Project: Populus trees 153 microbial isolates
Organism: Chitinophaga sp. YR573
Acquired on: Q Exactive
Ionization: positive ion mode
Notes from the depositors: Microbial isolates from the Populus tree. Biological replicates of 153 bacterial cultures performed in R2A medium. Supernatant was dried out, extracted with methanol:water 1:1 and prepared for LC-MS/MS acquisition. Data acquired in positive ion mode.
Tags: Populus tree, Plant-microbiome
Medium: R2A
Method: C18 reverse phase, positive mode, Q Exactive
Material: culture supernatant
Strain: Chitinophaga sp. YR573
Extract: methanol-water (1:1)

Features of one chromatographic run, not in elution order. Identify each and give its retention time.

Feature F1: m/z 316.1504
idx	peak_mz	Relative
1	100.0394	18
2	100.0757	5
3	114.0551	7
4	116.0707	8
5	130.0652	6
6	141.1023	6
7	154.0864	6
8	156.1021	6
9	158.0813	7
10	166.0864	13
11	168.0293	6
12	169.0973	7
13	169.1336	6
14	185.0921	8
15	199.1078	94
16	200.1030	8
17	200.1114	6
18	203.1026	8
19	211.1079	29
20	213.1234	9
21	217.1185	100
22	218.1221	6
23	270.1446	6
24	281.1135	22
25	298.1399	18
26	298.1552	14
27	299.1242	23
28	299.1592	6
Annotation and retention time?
Likely formula C13H21N3O6 ([M+H]+, ion C13H22N3O6+). Confidence 0.94. tR 0.8 min.
Assigned peaks: 100.0394: C4H6NO2+ | 100.0757: C5H10NO+ | 114.0551: C5H8NO2+ | 116.0707: C5H10NO2+ | 130.0652: C9H8N+ | 141.1023: C7H13N2O+ | 154.0864: C8H12NO2+ | 156.1021: C8H14NO2+ | 158.0813: C7H12NO3+ | 166.0864: C9H12NO2+ | 168.0293: C7H6NO4+ | 169.0973: C8H13N2O2+ | 169.1336: C9H17N2O+ | 185.0921: C8H13N2O3+ | 199.1078: C9H15N2O3+ | 200.1030: C8H14N3O3+ | 203.1026: C8H15N2O4+ | 211.1079: C10H15N2O3+ | 213.1234: C10H17N2O3+ | 217.1185: C9H17N2O4+ | 270.1446: C12H20N3O4+ | 281.1135: C13H17N2O5+ | 298.1399: C13H20N3O5+ | 299.1242: C13H19N2O6+

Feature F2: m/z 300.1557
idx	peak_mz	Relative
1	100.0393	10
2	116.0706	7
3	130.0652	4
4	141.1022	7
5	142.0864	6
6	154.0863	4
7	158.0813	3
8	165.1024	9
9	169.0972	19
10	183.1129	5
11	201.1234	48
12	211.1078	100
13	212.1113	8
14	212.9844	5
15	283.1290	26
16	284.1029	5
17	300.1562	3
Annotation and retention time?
Likely formula C13H21N3O5 ([M+H]+, ion C13H22N3O5+). Confidence 0.82. tR 1.8 min.
Assigned peaks: 100.0393: C4H6NO2+ | 116.0706: C5H10NO2+ | 130.0652: C9H8N+ | 141.1022: C7H13N2O+ | 142.0864: C7H12NO2+ | 154.0863: C8H12NO2+ | 165.1024: C9H13N2O+ | 169.0972: C8H13N2O2+ | 183.1129: C9H15N2O2+ | 201.1234: C9H17N2O3+ | 211.1078: C10H15N2O3+ | 283.1290: C13H19N2O5+ | 300.1562: C13H22N3O5+ (precursor)

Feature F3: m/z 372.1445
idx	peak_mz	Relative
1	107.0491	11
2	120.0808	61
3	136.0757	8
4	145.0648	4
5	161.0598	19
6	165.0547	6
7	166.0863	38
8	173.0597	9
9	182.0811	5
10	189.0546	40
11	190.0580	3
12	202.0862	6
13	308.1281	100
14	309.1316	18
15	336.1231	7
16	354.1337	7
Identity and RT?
Likely formula C20H21NO6 ([M+H]+, ion C20H22NO6+). Class: Carboxylic acids and derivatives. Confidence 1.00. tR 3.7 min.
Assigned peaks: 107.0491: C7H7O+ | 120.0808: C8H10N+ | 136.0757: C8H10NO+ | 161.0598: C10H9O2+ | 165.0547: C9H9O3+ | 166.0863: C9H12NO2+ | 173.0597: C11H9O2+ | 182.0811: C9H12NO3+ | 189.0546: C11H9O3+ | 202.0862: C12H12NO2+ | 308.1281: C19H18NO3+ | 336.1231: C20H18NO4+ | 354.1337: C20H20NO5+

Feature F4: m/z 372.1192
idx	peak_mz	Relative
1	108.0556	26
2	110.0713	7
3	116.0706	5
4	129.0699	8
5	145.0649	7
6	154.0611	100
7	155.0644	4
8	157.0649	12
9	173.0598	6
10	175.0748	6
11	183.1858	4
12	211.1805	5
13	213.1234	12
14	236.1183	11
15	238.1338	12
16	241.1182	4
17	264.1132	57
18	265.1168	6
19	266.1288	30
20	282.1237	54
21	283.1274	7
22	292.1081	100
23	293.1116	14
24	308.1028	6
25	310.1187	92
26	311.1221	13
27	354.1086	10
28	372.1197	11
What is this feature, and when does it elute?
Likely formula C18H17N3O6 ([M+H]+, ion C18H18N3O6+). Confidence 0.75. tR 2.4 min.
Assigned peaks: 108.0556: C5H6N3+ | 110.0713: C5H8N3+ | 116.0706: C5H10NO2+ | 129.0699: C10H9+ | 145.0649: C10H9O+ | 154.0611: C6H8N3O2+ | 157.0649: C11H9O+ | 173.0598: C11H9O2+ | 175.0748: C11H11O2+ | 236.1183: C15H14N3+ | 238.1338: C15H16N3+ | 264.1132: C16H14N3O+ | 266.1288: C16H16N3O+ | 282.1237: C16H16N3O2+ | 292.1081: C17H14N3O2+ | 308.1028: C17H14N3O3+ | 310.1187: C17H16N3O3+ | 354.1086: C18H16N3O5+ | 372.1197: C18H18N3O6+ (precursor)

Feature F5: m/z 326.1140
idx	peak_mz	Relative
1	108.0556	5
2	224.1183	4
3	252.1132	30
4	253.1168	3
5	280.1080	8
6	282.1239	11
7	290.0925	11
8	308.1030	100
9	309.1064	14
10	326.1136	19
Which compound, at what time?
Likely formula C17H15N3O4 ([M+H]+, ion C17H16N3O4+). Confidence 0.75. tR 3.6 min.
Assigned peaks: 108.0556: C5H6N3+ | 224.1183: C14H14N3+ | 252.1132: C15H14N3O+ | 280.1080: C16H14N3O2+ | 282.1239: C16H16N3O2+ | 290.0925: C17H12N3O2+ | 308.1030: C17H14N3O3+ | 326.1136: C17H16N3O4+ (precursor)

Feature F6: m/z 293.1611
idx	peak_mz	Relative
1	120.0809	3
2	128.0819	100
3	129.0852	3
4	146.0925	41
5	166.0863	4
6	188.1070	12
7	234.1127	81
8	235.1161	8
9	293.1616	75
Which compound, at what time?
Level 4: C14H20N4O3 | [M+H]+. tR 2.0 min.
Assigned peaks: 128.0819: C5H10N3O+ | 146.0925: C5H12N3O2+ | 188.1070: C12H14NO+ | 234.1127: C13H16NO3+ | 293.1616: C14H21N4O3+ (precursor)

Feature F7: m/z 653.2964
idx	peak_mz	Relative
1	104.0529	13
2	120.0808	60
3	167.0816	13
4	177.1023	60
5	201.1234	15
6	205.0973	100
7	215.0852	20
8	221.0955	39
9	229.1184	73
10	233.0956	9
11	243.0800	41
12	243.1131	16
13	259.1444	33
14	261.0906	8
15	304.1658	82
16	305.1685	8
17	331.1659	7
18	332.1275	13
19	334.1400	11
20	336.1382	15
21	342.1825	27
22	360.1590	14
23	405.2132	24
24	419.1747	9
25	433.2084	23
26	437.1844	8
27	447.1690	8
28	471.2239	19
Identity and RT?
Likely formula C29H44N6O9S ([M+H]+, ion C29H45N6O9S+). Class: Carboxylic acids and derivatives. Confidence 0.99. tR 2.9 min.
Assigned peaks: 104.0529: C4H10NS+ | 120.0808: C8H10N+ | 167.0816: C8H11N2O2+ | 177.1023: C10H13N2O+ | 201.1234: C9H17N2O3+ | 205.0973: C11H13N2O2+ | 229.1184: C10H17N2O4+ | 259.1444: C15H19N2O2+ | 304.1658: C16H22N3O3+ | 342.1825: C19H24N3O3+ | 360.1590: C15H26N3O5S+

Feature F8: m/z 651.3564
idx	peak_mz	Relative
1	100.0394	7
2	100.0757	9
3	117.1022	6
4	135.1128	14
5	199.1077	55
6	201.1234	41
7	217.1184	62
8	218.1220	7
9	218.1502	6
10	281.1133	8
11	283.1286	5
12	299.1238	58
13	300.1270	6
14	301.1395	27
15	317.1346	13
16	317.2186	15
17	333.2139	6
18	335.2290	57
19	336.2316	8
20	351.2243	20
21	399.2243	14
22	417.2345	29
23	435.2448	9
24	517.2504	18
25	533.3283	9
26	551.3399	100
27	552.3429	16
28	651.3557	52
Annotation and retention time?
Likely formula C27H50N6O12 ([M+H]+, ion C27H51N6O12+). Confidence 0.97. tR 1.9 min.
Assigned peaks: 100.0394: C4H6NO2+ | 100.0757: C5H10NO+ | 117.1022: C5H13N2O+ | 135.1128: C5H15N2O2+ | 199.1077: C9H15N2O3+ | 201.1234: C9H17N2O3+ | 217.1184: C9H17N2O4+ | 218.1502: C9H20N3O3+ | 281.1133: C13H17N2O5+ | 283.1286: C13H19N2O5+ | 299.1238: C13H19N2O6+ | 301.1395: C13H21N2O6+ | 317.1346: C13H21N2O7+ | 317.2186: C14H29N4O4+ | 333.2139: C14H29N4O5+ | 335.2290: C14H31N4O5+ | 351.2243: C14H31N4O6+ | 435.2448: C18H35N4O8+ | 517.2504: C22H37N4O10+ | 551.3399: C23H47N6O9+ | 651.3557: C27H51N6O12+ (precursor)

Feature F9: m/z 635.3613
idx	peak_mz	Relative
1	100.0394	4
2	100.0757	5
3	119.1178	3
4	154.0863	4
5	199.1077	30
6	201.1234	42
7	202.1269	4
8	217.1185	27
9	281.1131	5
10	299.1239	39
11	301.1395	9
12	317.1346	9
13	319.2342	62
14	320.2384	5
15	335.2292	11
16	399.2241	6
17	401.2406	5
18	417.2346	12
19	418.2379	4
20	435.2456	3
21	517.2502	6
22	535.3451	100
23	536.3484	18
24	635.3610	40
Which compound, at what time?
Likely formula C27H50N6O11 ([M+H]+, ion C27H51N6O11+). Class: Fatty Acyls. Confidence 0.98. tR 2.0 min.
Assigned peaks: 100.0757: C5H10NO+ | 154.0863: C8H12NO2+ | 199.1077: C9H15N2O3+ | 201.1234: C9H17N2O3+ | 217.1185: C9H17N2O4+ | 281.1131: C13H17N2O5+ | 299.1239: C13H19N2O6+ | 301.1395: C13H21N2O6+ | 317.1346: C13H21N2O7+ | 319.2342: C14H31N4O4+ | 335.2292: C14H31N4O5+ | 401.2406: C18H33N4O6+ | 517.2502: C22H37N4O10+ | 535.3451: C23H47N6O8+ | 635.3610: C27H51N6O11+ (precursor)

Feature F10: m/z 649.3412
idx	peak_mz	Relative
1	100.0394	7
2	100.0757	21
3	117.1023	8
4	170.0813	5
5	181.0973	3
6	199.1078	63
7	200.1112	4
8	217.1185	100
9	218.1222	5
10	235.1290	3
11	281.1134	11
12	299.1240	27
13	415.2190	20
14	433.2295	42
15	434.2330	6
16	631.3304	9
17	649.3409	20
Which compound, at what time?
Likely formula C27H48N6O12 ([M+H]+, ion C27H49N6O12+). Class: Macrolactams. Confidence 0.94. tR 2.0 min.
Assigned peaks: 100.0394: C4H6NO2+ | 100.0757: C5H10NO+ | 117.1023: C5H13N2O+ | 170.0813: C8H12NO3+ | 199.1078: C9H15N2O3+ | 217.1185: C9H17N2O4+ | 281.1134: C13H17N2O5+ | 299.1240: C13H19N2O6+ | 631.3304: C27H47N6O11+ | 649.3409: C27H49N6O12+ (precursor)

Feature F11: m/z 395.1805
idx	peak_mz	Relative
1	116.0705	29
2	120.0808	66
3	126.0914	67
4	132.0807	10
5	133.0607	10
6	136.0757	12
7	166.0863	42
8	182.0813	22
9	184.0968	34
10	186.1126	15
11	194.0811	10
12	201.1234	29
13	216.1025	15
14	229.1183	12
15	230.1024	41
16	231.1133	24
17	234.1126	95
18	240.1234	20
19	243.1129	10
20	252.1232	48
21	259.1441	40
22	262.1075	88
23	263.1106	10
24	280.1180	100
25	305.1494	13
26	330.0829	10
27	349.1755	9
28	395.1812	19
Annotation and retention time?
Likely formula C19H26N2O7 ([M+H]+, ion C19H27N2O7+). Class: Carboxylic acids and derivatives. Confidence 0.95. tR 2.4 min.
Assigned peaks: 116.0705: C5H10NO2+ | 120.0808: C8H10N+ | 126.0914: C7H12NO+ | 132.0807: C9H10N+ | 133.0607: C4H9N2O3+ | 136.0757: C8H10NO+ | 166.0863: C9H12NO2+ | 182.0813: C9H12NO3+ | 184.0968: C9H14NO3+ | 186.1126: C9H16NO3+ | 194.0811: C10H12NO3+ | 201.1234: C9H17N2O3+ | 216.1025: C13H14NO2+ | 229.1183: C10H17N2O4+ | 230.1024: C10H16NO5+ | 231.1133: C13H15N2O2+ | 234.1126: C13H16NO3+ | 240.1234: C12H18NO4+ | 243.1129: C14H15N2O2+ | 252.1232: C13H18NO4+ | 259.1441: C15H19N2O2+ | 262.1075: C14H16NO4+ | 280.1180: C14H18NO5+ | 305.1494: C16H21N2O4+ | 349.1755: C18H25N2O5+ | 395.1812: C19H27N2O7+ (precursor)

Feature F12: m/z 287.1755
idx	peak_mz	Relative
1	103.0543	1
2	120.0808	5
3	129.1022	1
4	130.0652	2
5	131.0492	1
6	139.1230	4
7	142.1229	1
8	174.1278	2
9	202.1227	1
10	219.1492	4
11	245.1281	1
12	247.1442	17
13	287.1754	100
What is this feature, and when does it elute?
Composition C17H23N2O2+; not identified further. Confidence 0.96. tR 3.3 min.
Assigned peaks: 103.0543: C8H7+ | 120.0808: C8H10N+ | 129.1022: C6H13N2O+ | 130.0652: C9H8N+ | 131.0492: C9H7O+ | 139.1230: C8H15N2+ | 142.1229: C8H16NO+ | 174.1278: C12H16N+ | 202.1227: C13H16NO+ | 219.1492: C13H19N2O+ | 247.1442: C14H19N2O2+ | 287.1754: C17H23N2O2+ (precursor)

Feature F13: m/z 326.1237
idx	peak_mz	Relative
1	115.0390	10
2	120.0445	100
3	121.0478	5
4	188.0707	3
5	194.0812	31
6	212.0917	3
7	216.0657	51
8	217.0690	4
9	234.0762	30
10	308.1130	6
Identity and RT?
Likely formula C15H19NO7 ([M+H]+, ion C15H20NO7+). Class: Benzene and substituted derivatives. Confidence 1.00. tR 3.0 min.
Chance of each structure for C15H19NO7 [M+H]+: O=C(O)CCCC(=O)Nc1ccccc1C(=O)OCC(O)CO (in silico): 21% | not listed: 79%
Assigned peaks: 115.0390: C5H7O3+ | 120.0445: C7H6NO+ | 194.0812: C10H12NO3+ | 216.0657: C12H10NO3+ | 234.0762: C12H12NO4+ | 308.1130: C15H18NO6+

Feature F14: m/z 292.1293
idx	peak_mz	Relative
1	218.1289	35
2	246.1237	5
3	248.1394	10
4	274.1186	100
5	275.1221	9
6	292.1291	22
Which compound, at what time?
Best ion formula, uncertain: C14H18N3O4+. May be an in-source fragment. Confidence 0.56. tR 3.5 min.
Assigned peaks: 218.1289: C12H16N3O+ | 246.1237: C13H16N3O2+ | 248.1394: C13H18N3O2+ | 274.1186: C14H16N3O3+ | 292.1291: C14H18N3O4+ (precursor)

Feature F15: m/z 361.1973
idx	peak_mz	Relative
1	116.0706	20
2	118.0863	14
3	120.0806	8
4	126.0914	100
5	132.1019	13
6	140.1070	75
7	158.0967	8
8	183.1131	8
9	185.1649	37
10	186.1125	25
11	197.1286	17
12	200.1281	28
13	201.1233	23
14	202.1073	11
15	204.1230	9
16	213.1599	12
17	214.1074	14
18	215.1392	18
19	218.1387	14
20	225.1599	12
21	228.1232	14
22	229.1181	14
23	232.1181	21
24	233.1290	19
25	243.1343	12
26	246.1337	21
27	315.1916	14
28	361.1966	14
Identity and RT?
Likely formula C16H28N2O7 ([M+H]+, ion C16H29N2O7+). Confidence 0.86. tR 2.1 min.
Assigned peaks: 116.0706: C5H10NO2+ | 118.0863: C5H12NO2+ | 120.0806: C8H10N+ | 126.0914: C7H12NO+ | 132.1019: C6H14NO2+ | 140.1070: C8H14NO+ | 158.0967: C11H12N+ | 183.1131: C9H15N2O2+ | 185.1649: C10H21N2O+ | 186.1125: C9H16NO3+ | 197.1286: C10H17N2O2+ | 200.1281: C10H18NO3+ | 201.1233: C9H17N2O3+ | 202.1073: C9H16NO4+ | 204.1230: C9H18NO4+ | 213.1599: C11H21N2O2+ | 214.1074: C10H16NO4+ | 215.1392: C10H19N2O3+ | 218.1387: C10H20NO4+ | 225.1599: C12H21N2O2+ | 228.1232: C11H18NO4+ | 229.1181: C10H17N2O4+ | 232.1181: C10H18NO5+ | 233.1290: C13H17N2O2+ | 243.1343: C11H19N2O4+ | 246.1337: C11H20NO5+ | 315.1916: C15H27N2O5+ | 361.1966: C16H29N2O7+ (precursor)

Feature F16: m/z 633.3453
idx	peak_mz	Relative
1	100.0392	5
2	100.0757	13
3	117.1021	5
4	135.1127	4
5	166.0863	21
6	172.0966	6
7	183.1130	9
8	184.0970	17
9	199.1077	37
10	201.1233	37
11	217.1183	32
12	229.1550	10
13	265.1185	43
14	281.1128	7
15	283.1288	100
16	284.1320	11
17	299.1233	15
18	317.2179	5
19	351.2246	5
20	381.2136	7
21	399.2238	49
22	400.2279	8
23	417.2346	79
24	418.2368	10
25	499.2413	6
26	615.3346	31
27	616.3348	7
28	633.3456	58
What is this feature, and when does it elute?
Likely formula C27H48N6O11 ([M+H]+, ion C27H49N6O11+). Class: Macrolactams. Confidence 0.96. tR 1.8 min.
Assigned peaks: 100.0392: C4H6NO2+ | 100.0757: C5H10NO+ | 117.1021: C5H13N2O+ | 135.1127: C5H15N2O2+ | 166.0863: C9H12NO2+ | 172.0966: C8H14NO3+ | 183.1130: C9H15N2O2+ | 184.0970: C9H14NO3+ | 199.1077: C9H15N2O3+ | 201.1233: C9H17N2O3+ | 217.1183: C9H17N2O4+ | 229.1550: C11H21N2O3+ | 265.1185: C13H17N2O4+ | 281.1128: C13H17N2O5+ | 283.1288: C13H19N2O5+ | 299.1233: C13H19N2O6+ | 317.2179: C14H29N4O4+ | 351.2246: C14H31N4O6+ | 499.2413: C22H35N4O9+ | 615.3346: C27H47N6O10+ | 633.3456: C27H49N6O11+ (precursor)

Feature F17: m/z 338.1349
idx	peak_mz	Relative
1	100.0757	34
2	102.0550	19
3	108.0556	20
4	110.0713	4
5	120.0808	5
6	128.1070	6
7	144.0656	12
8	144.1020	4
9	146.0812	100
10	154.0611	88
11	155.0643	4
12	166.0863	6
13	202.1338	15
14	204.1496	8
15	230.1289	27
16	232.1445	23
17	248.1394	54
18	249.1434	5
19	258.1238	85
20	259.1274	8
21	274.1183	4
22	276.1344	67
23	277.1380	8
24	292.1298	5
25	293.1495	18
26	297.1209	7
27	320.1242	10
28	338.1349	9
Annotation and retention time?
Best ion formula, uncertain: C15H20N3O6+. Confidence 0.75. tR 2.1 min.
Assigned peaks: 100.0757: C5H10NO+ | 102.0550: C4H8NO2+ | 108.0556: C5H6N3+ | 120.0808: C8H10N+ | 128.1070: C7H14NO+ | 144.0656: C6H10NO3+ | 144.1020: C7H14NO2+ | 146.0812: C6H12NO3+ | 154.0611: C6H8N3O2+ | 166.0863: C9H12NO2+ | 202.1338: C12H16N3+ | 204.1496: C12H18N3+ | 230.1289: C13H16N3O+ | 232.1445: C13H18N3O+ | 248.1394: C13H18N3O2+ | 258.1238: C14H16N3O2+ | 274.1183: C14H16N3O3+ | 276.1344: C14H18N3O3+ | 292.1298: C14H18N3O4+ | 320.1242: C15H18N3O5+ | 338.1349: C15H20N3O6+ (precursor)

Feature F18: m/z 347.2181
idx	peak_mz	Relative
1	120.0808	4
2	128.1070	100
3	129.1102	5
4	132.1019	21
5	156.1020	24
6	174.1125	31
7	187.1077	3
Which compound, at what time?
Composition C16H31N2O6+; not identified further. Class: Carboxylic acids and derivatives. Confidence 1.00. tR 2.1 min.
Chance of each structure for C8H15NO3 [2M+H]+: N-acetyl-l-leucine, CC(=O)NC(CC(C)C)C(=O)O: 30% | N-Acetyl-allo-isoleucine, CCC(C)C(NC(C)=O)C(=O)O: 20% | N-acetyl-d-norleucine, CCCCC(NC(C)=O)C(=O)O: 17% | not listed: 33%
Assigned peaks: 120.0808: C8H10N+ | 128.1070: C7H14NO+ | 132.1019: C6H14NO2+ | 156.1020: C8H14NO2+ | 174.1125: C8H16NO3+

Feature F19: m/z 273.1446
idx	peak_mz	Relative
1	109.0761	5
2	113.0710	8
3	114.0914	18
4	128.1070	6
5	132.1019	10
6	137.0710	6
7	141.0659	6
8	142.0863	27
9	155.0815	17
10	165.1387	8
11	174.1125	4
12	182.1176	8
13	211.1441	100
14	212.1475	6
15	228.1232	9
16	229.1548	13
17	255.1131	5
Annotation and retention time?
Likely formula C12H20N2O5 ([M+H]+, ion C12H21N2O5+). Class: Carboxylic acids and derivatives. Confidence 0.74. tR 2.3 min.
Assigned peaks: 109.0761: C6H9N2+ | 113.0710: C5H9N2O+ | 114.0914: C6H12NO+ | 128.1070: C7H14NO+ | 132.1019: C6H14NO2+ | 137.0710: C7H9N2O+ | 141.0659: C6H9N2O2+ | 142.0863: C7H12NO2+ | 155.0815: C7H11N2O2+ | 165.1387: C10H17N2+ | 182.1176: C10H16NO2+ | 211.1441: C11H19N2O2+ | 228.1232: C11H18NO4+ | 229.1548: C11H21N2O3+
